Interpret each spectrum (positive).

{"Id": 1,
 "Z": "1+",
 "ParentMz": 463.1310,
 "ions": [[73.0468,25],[91.0574,26,"C4H11S+"],[149.0447,8],[151.0757,12],[167.0555,21],[223.0637,45],[225.0429,100],[227.0221,12],[266.9981,10],[283.0308,16],[285.0095,8],[297.0831,7],[299.0617,77,"C16H9F2N2O2+ (C7H13FOS lost)"],[355.0708,18]]}
The ion is C23H22F3N2O3S+. Retention 506 s.

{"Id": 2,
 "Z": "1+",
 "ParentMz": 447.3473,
 "ions": [[69.0699,6,"C5H9+"],[73.0467,6],[81.0698,13,"C6H9+"],[95.0856,13,"C7H11+"],[109.1013,6,"C8H13+"],[123.0805,10,"C8H11O+"],[135.0804,8,"C9H11O+"],[149.0961,12,"C10H13O+"],[151.0754,100,"C9H11O2+"],[167.0701,21,"C9H11O3+"],[177.0912,28,"C11H13O2+"],[191.1066,36,"C12H15O2+"],[205.1227,17,"C13H17O2+"],[429.3373,7,"C28H45O3+ (H2O lost)"]]}
The ion is C28H47O4+. Class: Prenol lipids. Retention 507 s.

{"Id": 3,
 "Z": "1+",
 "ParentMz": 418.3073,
 "ions": [[67.0542,3],[69.0698,2],[109.1011,4,"C8H13+"],[121.0648,7,"C8H9O+"],[136.0883,14,"C9H12O+•"],[137.0963,10,"C9H13O+"],[149.0963,3],[164.0832,35,"C10H12O2+•"],[165.0910,100,"C10H13O2+"],[166.0968,3],[205.1215,9,"C13H17O2+"],[372.3003,3],[400.2953,9,"C24H38N3O2+ (H2O lost)"],[418.3070,64,"C24H40N3O3+ (precursor)"]]}
Level 4: C24H39N3O3 | [M+H]+. Retention 509 s.

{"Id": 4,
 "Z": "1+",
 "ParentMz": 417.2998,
 "ions": [[55.0545,9,"C4H7+"],[69.0699,20,"C5H9+"],[81.0699,18,"C6H9+"],[95.0855,22,"C7H11+"],[97.1011,9,"C7H13+"],[107.0859,12,"C8H11+"],[109.1015,9,"C8H13+"],[149.0962,24,"C10H13O+"],[165.0909,100,"C10H13O2+"],[177.0914,13,"C11H13O2+"],[203.1065,10,"C13H15O2+"],[205.1221,12,"C13H17O2+"],[399.2877,33,"C26H39O3+ (H2O lost)"],[417.3006,15,"C26H41O4+ (precursor)"]]}
The ion is C26H41O4+. Class: Prenol lipids. Retention 510 s.

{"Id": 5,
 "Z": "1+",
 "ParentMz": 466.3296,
 "ions": [[55.0544,8,"C4H7+"],[56.0497,5,"C3H6N+"],[69.0699,7,"C5H9+"],[83.0853,5,"C6H11+"],[84.0807,20,"C5H10N+"],[95.0853,7,"C7H11+"],[98.9841,8,"H4O4P+"],[123.0802,5,"C8H11O+"],[151.0753,100,"C9H11O2+"],[155.0103,7,"C3H8O5P+"],[294.3154,66,"C20H40N+ (C3H9O6P lost)"],[312.3255,38,"C20H42NO+ (C3H7O5P lost)"],[448.3181,29,"C23H47NO5P+ (H2O lost)"],[466.3289,54,"C23H49NO6P+ (precursor)"]]}
C23H49NO6P+; most likely C23H48NO6P as [M+H]+. No structure assigned. Class: Glycerophospholipids. Retention 511 s.

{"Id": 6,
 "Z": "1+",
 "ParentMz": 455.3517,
 "ions": [[55.0543,6,"C4H7+"],[69.0699,9,"C5H9+"],[81.0698,9,"C6H9+"],[95.0855,9,"C7H11+"],[105.0699,6,"C8H9+"],[107.0853,13,"C8H11+"],[109.1011,9,"C8H13+"],[145.1012,6,"C11H13+"],[175.0752,9,"C11H11O2+"],[197.0810,11],[289.1800,6,"C18H25O3+ (C12H22 lost)"],[315.1968,5,"C20H27O3+ (C10H20 lost)"],[315.2323,13,"C21H31O2+ (C9H16O lost)"],[455.3517,100,"C30H47O3+ (precursor)"]]}
The ion is C30H47O3+. Retention 511 s.

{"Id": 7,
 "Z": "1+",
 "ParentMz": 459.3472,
 "ions": [[55.0545,8,"C4H7+"],[69.0700,18,"C5H9+"],[81.0699,14,"C6H9+"],[83.0855,7,"C6H11+"],[95.0854,10,"C7H11+"],[109.1011,10,"C8H13+"],[137.0961,8,"C9H13O+"],[149.0964,17,"C10H13O+"],[165.0910,100,"C10H13O2+"],[177.0909,9,"C11H13O2+"],[191.1065,8,"C12H15O2+"],[205.1222,12,"C13H17O2+"],[441.3350,20,"C29H45O3+ (H2O lost)"],[459.3462,8,"C29H47O4+ (precursor)"]]}
The ion is C29H47O4+. Class: Prenol lipids. Retention 517 s.

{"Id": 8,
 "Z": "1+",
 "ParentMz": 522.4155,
 "ions": [[57.0702,6,"C4H9+"],[69.0700,10,"C5H9+"],[81.0698,13,"C6H9+"],[95.0856,15,"C7H11+"],[107.0856,8,"C8H11+"],[109.1011,9,"C8H13+"],[149.0966,16,"C10H13O+"],[165.0910,100,"C10H13O2+"],[175.8876,7],[202.0334,7],[205.1222,18,"C13H17O2+"],[395.3345,7],[441.3349,23,"C29H45O3+ (C2H11NO2 lost)"],[459.3464,70,"C29H47O4+ (C2H9NO lost)"]]}
C31H56NO5+; most likely C31H52O5 as [M+NH4]+. No structure assigned. Class: Prenol lipids. Retention 517 s.

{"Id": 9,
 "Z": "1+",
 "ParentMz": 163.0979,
 "ions": [[54.0341,59,"C3H4N+ (C5H7N3 lost)"],[81.0447,54,"C4H5N2+ (C4H6N2 lost)"],[82.0525,46],[83.9712,4],[95.0601,6,"C5H7N2+ (C3H4N2 lost)"],[112.1366,5],[122.0713,100,"C6H8N3+ (C2H3N lost)"],[123.0793,39,"C6H9N3+•"],[134.0718,5,"C7H8N3+ (CH3N lost)"],[136.0871,9,"C7H10N3+ (HCN lost)"],[140.0815,12],[163.0976,51,"C8H11N4+ (precursor)"]]}
The ion is C8H11N4+. Retention 520 s.

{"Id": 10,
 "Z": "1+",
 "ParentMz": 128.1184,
 "ions": [[59.0606,7,"C2H7N2+ (C4H7N lost)"],[70.0652,44,"C4H8N+ (C2H6N2 lost)"],[73.9113,3],[82.0650,3],[85.0759,24,"C4H9N2+ (C2H5N lost)"],[100.0756,6],[111.0917,100,"C6H11N2+ (NH3 lost)"],[125.8350,3],[128.1183,15,"C6H14N3+ (precursor)"]]}
C6H14N3+; most likely C6H13N3 as [M+H]+. No structure assigned. Retention 521 s.
Possible structures for C6H13N3 [M+H]+ (probability): 2-(2-methyl-4,5-dihydroimidazol-1-yl)ethanamine, CC1=NCCN1CCN, p=23% | (2-methyl-1,4,5,6-tetrahydropyrimidin-6-yl)methanamine, CC1=NCCC(CN)N1, p=6% | 2,6-dimethyl-1,4,5,6-tetrahydropyrimidin-4-amine, CC1=NC(N)CC(C)N1, p=4% | none of these, p=67%

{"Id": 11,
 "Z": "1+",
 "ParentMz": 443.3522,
 "ions": [[55.0545,12,"C4H7+"],[57.0700,10,"C4H9+"],[67.0543,10,"C5H7+"],[69.0699,27,"C5H9+"],[81.0698,30,"C6H9+"],[95.0855,25,"C7H11+"],[107.0854,11,"C8H11+"],[109.1014,23,"C8H13+"],[149.0960,16,"C10H13O+"],[165.0910,100,"C10H13O2+"],[177.0903,11,"C11H13O2+"],[205.1218,16,"C13H17O2+"],[425.3420,13,"C29H45O2+ (H2O lost)"],[443.3507,42,"C29H47O3+ (precursor)"]]}
The ion is C29H47O3+. Class: Prenol lipids. Retention 522 s.

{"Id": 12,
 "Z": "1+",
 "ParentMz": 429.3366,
 "ions": [[57.0701,8,"C4H9+"],[69.0699,23,"C5H9+"],[81.0698,17,"C6H9+"],[83.0855,10,"C6H11+"],[95.0853,10,"C7H11+"],[109.1013,12,"C8H13+"],[123.1175,13,"C9H15+"],[149.0961,54,"C10H13O+"],[165.0546,100,"C9H9O3+"],[165.0906,50,"C10H13O2+"],[167.0700,12,"C9H11O3+"],[177.0911,8,"C11H13O2+"],[191.1078,14],[429.3329,14,"C28H45O3+ (precursor)"]]}
The ion is C28H45O3+. Retention 527 s.

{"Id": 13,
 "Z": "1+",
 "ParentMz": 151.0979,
 "ions": [[68.0497,4,"C4H6N+ (C3H5N3 lost)"],[69.0450,10,"C3H5N2+ (C4H6N2 lost)"],[82.0653,6,"C5H8N+ (C2H3N3 lost)"],[83.0603,10,"C4H7N2+ (C3H4N2 lost)"],[87.0040,5],[89.0597,8],[93.0447,12,"C5H5N2+ (C2H6N2 lost)"],[96.0555,8,"C4H6N3+ (C3H5N lost)"],[109.0761,5,"C6H9N2+ (CH2N2 lost)"],[110.0713,42,"C5H8N3+ (C2H3N lost)"],[111.0790,100],[124.0867,6,"C6H10N3+ (HCN lost)"],[134.0710,8,"C7H8N3+ (NH3 lost)"],[151.0977,18,"C7H11N4+ (precursor)"]]}
The ion is C7H11N4+. Retention 528 s.

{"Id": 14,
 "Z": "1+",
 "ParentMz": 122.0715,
 "ions": [[54.0341,9,"C3H4N+ (C3H4N2 lost)"],[56.0497,5,"C3H6N+ (C3H2N2 lost)"],[57.0338,1],[68.0497,1,"C4H6N+ (C2H2N2 lost)"],[70.0651,2],[81.0447,31,"C4H5N2+ (C2H3N lost)"],[82.0481,2],[82.0526,7],[88.0615,1],[95.0603,8,"C5H7N2+ (HCN lost)"],[104.0705,5],[105.0450,3,"C6H5N2+ (NH3 lost)"],[105.0699,5],[122.0714,100,"C6H8N3+ (precursor)"]]}
The ion is C6H8N3+. Retention 528 s.

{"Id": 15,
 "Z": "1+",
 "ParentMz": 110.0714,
 "ions": [[54.0342,1,"C3H4N+ (C2H4N2 lost)"],[67.0291,1,"C3H3N2+ (C2H5N lost)"],[68.0495,6,"C4H6N+ (CH2N2 lost)"],[69.0448,26,"C3H5N2+ (C2H3N lost)"],[70.0652,2,"C4H8N+ (CN2 lost)"],[77.9023,1],[77.9986,2],[81.0445,2,"C4H5N2+ (CH3N lost)"],[83.0603,4,"C4H7N2+ (HCN lost)"],[87.0040,11],[93.0448,4,"C5H5N2+ (NH3 lost)"],[96.0089,1],[110.0713,100,"C5H8N3+ (precursor)"]]}
The ion is C5H8N3+. Retention 530 s.

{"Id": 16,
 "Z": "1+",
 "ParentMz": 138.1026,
 "ions": [[54.0340,6,"C3H4N+ (C4H8N2 lost)"],[56.0497,62,"C3H6N+ (C4H6N2 lost)"],[70.0651,8,"C4H8N+ (C3H4N2 lost)"],[80.0494,8,"C5H6N+ (C2H6N2 lost)"],[82.0649,6,"C5H8N+ (C2H4N2 lost)"],[83.0603,10,"C4H7N2+ (C3H5N lost)"],[94.0651,6,"C6H8N+ (CH4N2 lost)"],[95.0603,18,"C5H7N2+ (C2H5N lost)"],[96.0555,17,"C4H6N3+ (C3H6 lost)"],[96.0806,7,"C6H10N+ (CH2N2 lost)"],[97.0759,33,"C5H9N2+ (C2H3N lost)"],[111.0919,6,"C6H11N2+ (HCN lost)"],[121.0758,18,"C7H9N2+ (NH3 lost)"],[138.1024,100,"C7H12N3+ (precursor)"]]}
The ion is C7H12N3+. Retention 531 s.

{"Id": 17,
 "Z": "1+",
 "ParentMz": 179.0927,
 "ions": [[56.0133,4],[68.0496,17,"C4H6N+ (C4H5N3O lost)"],[69.0448,5,"C3H5N2+ (C5H6N2O lost)"],[95.0603,44,"C5H7N2+ (C3H4N2O lost)"],[96.0556,4,"C4H6N3+ (C4H5NO lost)"],[97.0395,5,"C4H5N2O+ (C4H6N2 lost)"],[97.0760,3],[110.0712,6,"C5H8N3+ (C3H3NO lost)"],[120.0558,9,"C6H6N3+ (C2H5NO lost)"],[124.0870,4],[136.0872,3],[137.0822,100,"C6H9N4+ (C2H2O lost)"],[138.1024,5],[179.0932,12,"C8H11N4O+ (precursor)"]]}
The ion is C8H11N4O+. Retention 531 s.

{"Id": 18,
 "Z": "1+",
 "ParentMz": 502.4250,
 "ions": [[57.0702,4],[69.0700,5,"C5H9+"],[71.0855,4,"C5H11+"],[93.0703,4],[95.0855,5,"C7H11+"],[107.0855,11,"C8H11+"],[121.0645,4],[135.0800,3],[135.1170,3],[289.1808,6,"C18H25O3+"],[296.7908,4],[317.2472,32,"C21H33O2+ (C11H23NO lost)"],[429.7150,3],[457.3675,100,"C30H49O3+ (C2H7N lost)"]]}
The ion is C32H56NO3+. Retention 532 s.

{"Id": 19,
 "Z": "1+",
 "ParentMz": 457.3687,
 "ions": [[57.0702,10,"C4H9+"],[69.0699,8,"C5H9+"],[81.0700,8,"C6H9+"],[83.0857,7,"C6H11+"],[93.0699,7,"C7H9+"],[107.0855,12,"C8H11+"],[121.0650,8,"C8H9O+"],[149.0964,5,"C10H13O+"],[165.0909,5,"C10H13O2+"],[200.7710,5],[215.1844,5],[275.2006,8,"C18H27O2+ (C12H22O lost)"],[317.2474,33,"C21H33O2+ (C9H16O lost)"],[457.3669,100,"C30H49O3+ (precursor)"]]}
The ion is C30H49O3+. Retention 532 s.
Possible structures for C30H48O3 [M+H]+ (probability): Nandrolone laurate, CCCCCCCCCCCC(=O)OC1CCC2C3CCC4=CC(=O)CCC4C3CCC12C, p=14% | CCCCCCCCC(C(=O)OC)C1CCC2C3CCC4CC(=O)C=CC4(C)C3CCC12C, p=4% | none of these, p=82%

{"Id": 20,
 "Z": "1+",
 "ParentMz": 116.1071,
 "ions": [[55.0544,2],[56.0497,2],[57.0699,4],[60.0444,2],[70.0651,7,"C4H8N+ (C2H6O lost)"],[71.0854,4],[72.0807,6,"C4H10N+ (C2H4O lost)"],[74.0964,100,"C4H12N+ (C2H2O lost)"],[79.0541,3],[81.0698,7,"C6H9+ (H2O + NH3 lost)"],[98.0964,60,"C6H12N+ (H2O lost)"],[116.1069,25,"C6H14NO+ (precursor)"]]}
The ion is C6H14NO+. Retention 534 s.

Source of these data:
Organism: Mus musculus
MS platform: Q Exactive
Project: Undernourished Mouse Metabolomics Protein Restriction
